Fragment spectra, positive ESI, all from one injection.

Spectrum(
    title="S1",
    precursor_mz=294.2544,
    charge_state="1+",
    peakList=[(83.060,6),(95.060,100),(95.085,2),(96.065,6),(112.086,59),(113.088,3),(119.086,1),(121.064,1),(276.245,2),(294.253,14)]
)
C17H32N3O+; most likely C17H31N3O as [M+H]+. No structure assigned. Class: Fatty Acyls. Estimated probability 0.98. Retention time: 5.5 min.
Assigned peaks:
m/z 294.253 C17H32N3O+ (precursor)
m/z 112.086 C5H10N3+
m/z 95.060 C5H7N2+
m/z 83.060 C4H7N2+

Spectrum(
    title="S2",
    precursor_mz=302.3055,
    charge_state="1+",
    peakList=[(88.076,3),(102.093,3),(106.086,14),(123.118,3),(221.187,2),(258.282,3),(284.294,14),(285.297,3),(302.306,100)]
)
Composition C18H40NO2+; not identified further. Estimated probability 1.00. Retention time: 6.1 min.
Assigned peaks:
m/z 302.306 C18H40NO2+ (precursor)
m/z 284.294 C18H38NO+ (H2O lost)

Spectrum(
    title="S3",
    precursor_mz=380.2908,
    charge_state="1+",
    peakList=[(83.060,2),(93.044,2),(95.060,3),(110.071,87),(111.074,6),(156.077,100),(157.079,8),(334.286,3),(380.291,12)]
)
Composition C21H38N3O3+; not identified further. Estimated probability 1.00. Retention time: 6.2 min.
Assigned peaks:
m/z 380.291 C21H38N3O3+ (precursor)
m/z 156.077 C6H10N3O2+
m/z 110.071 C5H8N3+

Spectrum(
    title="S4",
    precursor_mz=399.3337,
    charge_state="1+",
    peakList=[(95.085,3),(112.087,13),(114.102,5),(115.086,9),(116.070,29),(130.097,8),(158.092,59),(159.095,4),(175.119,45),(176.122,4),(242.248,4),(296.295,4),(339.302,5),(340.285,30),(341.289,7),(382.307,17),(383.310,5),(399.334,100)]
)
C21H43N4O3+; most likely C21H42N4O3 as [M+H]+. No structure assigned. Estimated probability 0.99. Retention time: 6.2 min.
Assigned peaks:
m/z 399.334 C21H43N4O3+ (precursor)
m/z 242.248 C15H32NO+
m/z 175.119 C6H15N4O2+
m/z 158.092 C6H12N3O2+
m/z 130.097 C5H12N3O+
m/z 116.070 C5H10NO2+
m/z 115.086 C5H11N2O+
m/z 114.102 C5H12N3+
m/z 112.087 C5H10N3+
m/z 95.085 C7H11+

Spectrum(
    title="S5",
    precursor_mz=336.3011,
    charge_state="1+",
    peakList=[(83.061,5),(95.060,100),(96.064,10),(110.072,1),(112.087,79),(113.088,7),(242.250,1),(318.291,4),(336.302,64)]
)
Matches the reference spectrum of histamine-C15:0. Formula C20H37N3O, ion [M+H]+, structure CCCCCCCCCCCCCCC(=O)NCCc1ncc[nH]1. Alternative with the same formula: CCCCCCCCCCCCCCC(=O)NCCc1c[nH]cn1. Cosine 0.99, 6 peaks. Retention time: 6.3 min.
Assigned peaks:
m/z 336.302 C20H38N3O+ (precursor)
m/z 112.087 C5H10N3+
m/z 95.060 C5H7N2+
m/z 83.061 C4H7N2+

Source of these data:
Acquired on: maXis
Method: LC-MS/MS positive mode, maXis Q-ToF
Material: synthetic N-acyl amide mixture from C15:0 fatty acid
Run type: standard
Project: Synthetic mixtures of acyl amides
Tags: acyl amides, lipid
